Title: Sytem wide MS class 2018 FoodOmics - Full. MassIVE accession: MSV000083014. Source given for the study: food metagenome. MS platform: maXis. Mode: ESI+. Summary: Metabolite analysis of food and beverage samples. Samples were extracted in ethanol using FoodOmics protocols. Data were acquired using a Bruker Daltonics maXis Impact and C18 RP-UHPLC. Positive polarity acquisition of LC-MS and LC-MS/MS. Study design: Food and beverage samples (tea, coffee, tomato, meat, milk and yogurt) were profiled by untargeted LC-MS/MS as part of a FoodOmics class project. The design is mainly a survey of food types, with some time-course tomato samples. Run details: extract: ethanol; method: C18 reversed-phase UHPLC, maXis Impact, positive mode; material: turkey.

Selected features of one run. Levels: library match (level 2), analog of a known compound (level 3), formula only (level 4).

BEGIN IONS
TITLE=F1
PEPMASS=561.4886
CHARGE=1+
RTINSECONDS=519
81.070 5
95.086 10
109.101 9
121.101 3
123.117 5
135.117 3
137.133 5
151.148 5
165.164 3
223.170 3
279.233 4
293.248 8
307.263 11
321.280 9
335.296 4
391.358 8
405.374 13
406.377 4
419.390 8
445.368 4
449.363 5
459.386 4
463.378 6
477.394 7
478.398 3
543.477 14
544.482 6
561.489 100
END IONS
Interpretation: Fragments: 543.477 C36H63O3+, 405.374 C27H49O2+. The ion is C36H65O4+. Class: Fatty Acyls.

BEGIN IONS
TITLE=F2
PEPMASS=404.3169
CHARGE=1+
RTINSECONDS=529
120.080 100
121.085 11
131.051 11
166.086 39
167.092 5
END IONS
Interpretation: Main product ions: 166.086 C9H12NO2+, 120.080 C8H10N+. Phe-C16:0, C25H41NO3, [M+H]+, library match (level 2). SMILES CCCCCCCCCCCCCCCC(=O)NC(Cc1ccccc1)C(=O)O Alternative with the same formula: FA 16:0 amide of phenylalanine.

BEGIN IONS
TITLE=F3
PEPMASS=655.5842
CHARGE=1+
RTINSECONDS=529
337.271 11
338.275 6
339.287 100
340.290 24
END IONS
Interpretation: The ion is C38H80NaO6+.

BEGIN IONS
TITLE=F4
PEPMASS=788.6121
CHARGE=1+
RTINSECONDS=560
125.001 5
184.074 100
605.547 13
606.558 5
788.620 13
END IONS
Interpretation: Likely formula C44H86NO8P ([M+H]+, ion C44H87NO8P+).

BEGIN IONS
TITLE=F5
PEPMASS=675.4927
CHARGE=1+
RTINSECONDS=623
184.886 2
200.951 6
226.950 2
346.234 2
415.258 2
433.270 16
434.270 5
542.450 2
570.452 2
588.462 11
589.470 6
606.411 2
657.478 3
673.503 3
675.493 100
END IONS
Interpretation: Fragment formulas: 657.478 C37H66N2NaO6+, 433.270 C22H38N2NaO5+. Likely formula C37H68N2O7 ([M+Na]+, ion C37H68N2NaO7+). Class: Carboxylic acids and derivatives.
Candidates for C37H68N2O7 [M+Na]+, with the chance of each: CCCCCCCC=CC(CCCCCCC(=O)NCC(=O)NC(CO)C(=O)O)OC(=O)CCCCCCCCCCCCCC: 44%; CC(C)CCCCCCCC=CCCC(=O)OC(CCCCCCCCCCCC(C)C)CC(=O)NCC(=O)NC(CO)C(=O)O: 5%; CCCCCCC=CC(CCCCCCCC(=O)NCC(=O)NC(CO)C(=O)O)OC(=O)CCCCCCCCCCCCCC (in silico): 4%; something else: 47%

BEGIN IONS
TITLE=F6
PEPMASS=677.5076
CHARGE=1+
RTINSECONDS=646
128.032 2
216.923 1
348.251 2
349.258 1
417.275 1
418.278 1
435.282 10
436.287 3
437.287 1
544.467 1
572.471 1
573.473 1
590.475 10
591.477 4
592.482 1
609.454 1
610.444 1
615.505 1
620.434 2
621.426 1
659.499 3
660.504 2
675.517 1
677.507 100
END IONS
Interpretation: Likely formula C37H70N2O7 ([M+Na]+, ion C37H70N2NaO7+). Class: Carboxylic acids and derivatives.
Candidates for C37H70N2O7 [M+Na]+, with the chance of each: CC(C)CCCCCCCCCCCC(=O)OC(CCCCCCCCCCCC(C)C)CC(=O)NCC(=O)NC(CO)C(=O)O: 48%; NAGlySer 15:0/17:0, CCCCCCCCCCCCCCC(=O)OC(CCCCCCCC)CCCCCCCC(=O)NCC(=O)NC(CO)C(=O)O: 7%; CCCC(C)CCCCCCCCCC(CC(=O)NCC(=O)NC(CO)C(=O)O)OC(=O)CCCCCCCCCCCC(C)C: 5%; something else: 40%
